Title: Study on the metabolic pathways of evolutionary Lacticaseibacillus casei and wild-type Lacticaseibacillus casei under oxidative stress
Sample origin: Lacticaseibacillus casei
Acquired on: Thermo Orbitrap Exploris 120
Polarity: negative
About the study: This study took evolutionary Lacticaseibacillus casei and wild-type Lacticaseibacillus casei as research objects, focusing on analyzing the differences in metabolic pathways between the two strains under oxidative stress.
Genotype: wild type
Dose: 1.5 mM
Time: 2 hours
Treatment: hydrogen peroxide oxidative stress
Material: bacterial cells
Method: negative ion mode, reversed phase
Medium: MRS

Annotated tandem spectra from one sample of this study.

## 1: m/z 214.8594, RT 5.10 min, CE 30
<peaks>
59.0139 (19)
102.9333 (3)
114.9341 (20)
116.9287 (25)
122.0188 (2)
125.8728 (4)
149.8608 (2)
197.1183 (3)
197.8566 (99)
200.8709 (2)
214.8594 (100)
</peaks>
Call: No annotation.

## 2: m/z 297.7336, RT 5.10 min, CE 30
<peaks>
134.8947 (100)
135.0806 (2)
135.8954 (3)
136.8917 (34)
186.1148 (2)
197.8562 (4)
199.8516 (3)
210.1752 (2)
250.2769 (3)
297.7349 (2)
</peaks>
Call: Unassigned.

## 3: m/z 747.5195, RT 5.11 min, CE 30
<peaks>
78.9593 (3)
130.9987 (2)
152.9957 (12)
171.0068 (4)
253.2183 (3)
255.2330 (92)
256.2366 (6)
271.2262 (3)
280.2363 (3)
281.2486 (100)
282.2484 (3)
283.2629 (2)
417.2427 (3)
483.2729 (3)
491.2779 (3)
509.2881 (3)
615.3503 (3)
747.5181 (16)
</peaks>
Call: Lipid: PG 16:0_18:1 (C40H77O10P, [M-H]-).
Annotated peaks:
- 747.5181: C40H76O10P- (precursor)
- 281.2486: C18H33O2-
- 255.2330: C16H31O2-
- 152.9957: C3H6O5P-

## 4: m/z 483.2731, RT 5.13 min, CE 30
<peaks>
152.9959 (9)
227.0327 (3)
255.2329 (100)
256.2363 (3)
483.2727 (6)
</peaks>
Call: Lipid: LPG 16:0 (C22H45O9P, [M-H]-). Branching and the place of the chain on the backbone are not determined.
Annotated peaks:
- 483.2727: C22H44O9P- (precursor)
- 255.2329: C16H31O2-
- 152.9959: C3H6O5P-

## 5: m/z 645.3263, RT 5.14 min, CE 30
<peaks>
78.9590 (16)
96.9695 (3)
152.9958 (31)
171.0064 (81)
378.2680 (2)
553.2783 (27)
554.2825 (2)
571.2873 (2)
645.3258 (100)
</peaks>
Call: Unknown.

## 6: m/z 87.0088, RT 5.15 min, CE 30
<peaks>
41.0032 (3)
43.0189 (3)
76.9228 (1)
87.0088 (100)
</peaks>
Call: Ion formula C3H3O3-; adduct and structure open.
Annotated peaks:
- 87.0088: C3H3O3- (precursor)
- 43.0189: C2H3O-
- 41.0032: C2HO-

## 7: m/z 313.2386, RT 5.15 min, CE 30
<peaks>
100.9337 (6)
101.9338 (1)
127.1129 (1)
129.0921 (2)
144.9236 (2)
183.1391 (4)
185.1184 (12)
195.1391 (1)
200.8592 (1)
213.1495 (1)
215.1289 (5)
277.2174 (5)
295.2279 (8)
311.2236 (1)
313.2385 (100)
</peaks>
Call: Likely formula C18H34O4 ([M-H]-, ion C18H33O4-).
Candidates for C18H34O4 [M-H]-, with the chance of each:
- 9-hydroxy-9-(5-pentyloxolan-2-yl)nonanoic acid, CCCCCC1CCC(C(O)CCCCCCCC(=O)O)O1: 16%
- 9-hydroxy-11-(3-pentyloxiran-2-yl)undecanoic acid, CCCCCC1OC1CCC(O)CCCCCCCC(=O)O: 8%
- CCCCCC(O)C1CCC(CCCCCCCC(=O)O)O1 (in silico): 4%
- none of these: 72%
Annotated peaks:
- 313.2385: C18H33O4- (precursor)
- 295.2279: C18H31O3-
- 277.2174: C18H29O2-
- 215.1289: C11H19O4-
- 213.1495: C12H21O3-
- 195.1391: C12H19O2-
- 185.1184: C10H17O3-
- 183.1391: C11H19O2-
- 129.0921: C7H13O2-
- 127.1129: C8H15O-

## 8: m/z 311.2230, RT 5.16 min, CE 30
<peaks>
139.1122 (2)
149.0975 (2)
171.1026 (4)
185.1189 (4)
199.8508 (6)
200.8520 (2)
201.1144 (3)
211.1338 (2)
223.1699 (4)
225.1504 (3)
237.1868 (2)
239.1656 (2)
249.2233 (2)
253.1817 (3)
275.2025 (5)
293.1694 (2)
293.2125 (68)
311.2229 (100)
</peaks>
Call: Likely formula C18H32O4 ([M-H]-, ion C18H31O4-).
Annotated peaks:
- 311.2229: C18H31O4- (precursor)
- 293.2125: C18H29O3-
- 275.2025: C18H27O2-
- 253.1817: C15H25O3-
- 225.1504: C13H21O3-
- 223.1699: C14H23O2-
- 185.1189: C10H17O3-
- 171.1026: C9H15O3-

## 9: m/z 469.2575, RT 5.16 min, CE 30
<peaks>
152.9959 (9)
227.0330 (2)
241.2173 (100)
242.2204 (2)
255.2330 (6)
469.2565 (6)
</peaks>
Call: lysophosphatidylglycerol; LPG 15:0; C21H43O9P; [M-H]-.
Annotated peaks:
- 469.2565: C21H42O9P- (precursor)
- 241.2173: C15H29O2-
- 152.9959: C3H6O5P-

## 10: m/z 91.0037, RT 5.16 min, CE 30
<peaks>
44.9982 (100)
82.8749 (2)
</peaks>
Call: Ion formula C2H3O4-; adduct and structure open.
Annotated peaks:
- 44.9982: CHO2-

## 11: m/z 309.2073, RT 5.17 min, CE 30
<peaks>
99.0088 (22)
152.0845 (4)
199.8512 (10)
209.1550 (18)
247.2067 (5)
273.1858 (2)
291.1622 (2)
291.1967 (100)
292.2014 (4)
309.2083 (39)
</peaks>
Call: Likely formula C18H30O4 ([M-H]-, ion C18H29O4-). Likely class: Fatty Acyls.
Annotated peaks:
- 309.2083: C18H29O4- (precursor)
- 291.1967: C18H27O3-
- 247.2067: C17H27O-
- 209.1550: C13H21O2-
- 99.0088: C4H3O3-

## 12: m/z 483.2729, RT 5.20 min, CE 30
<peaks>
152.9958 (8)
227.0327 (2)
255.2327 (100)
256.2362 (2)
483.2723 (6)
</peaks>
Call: Lipid: LPG 16:0 (C22H45O9P, [M-H]-).
Annotated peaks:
- 483.2723: C22H44O9P- (precursor)
- 255.2327: C16H31O2-
- 152.9958: C3H6O5P-
